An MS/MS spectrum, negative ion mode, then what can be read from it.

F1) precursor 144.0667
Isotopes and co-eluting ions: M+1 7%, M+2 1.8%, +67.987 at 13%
100.0752   32, 102.0553   48 (C4H8NO2- (C2H2O lost)), 126.0561   100 (C6H8NO2- (H2O lost))
Which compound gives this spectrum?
C6H10NO3-; most likely C6H11NO3 as [M-H]-. No structure assigned. Eluted at 1.6 min. Collision energy 15.
Structure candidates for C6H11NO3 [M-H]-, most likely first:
- 0.40 4-acetamidobutanoate, CC(=O)NCCCC(=O)O
- 0.09 3-amino-2-methyl-4-oxopentanoic acid, CC(=O)C(N)C(C)C(=O)O
- 0.06 6-iminohexaneperoxoic acid, N=CCCCCC(=O)OO
- 0.45 not listed

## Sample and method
Instrument: Waters SYNAPT G2-S
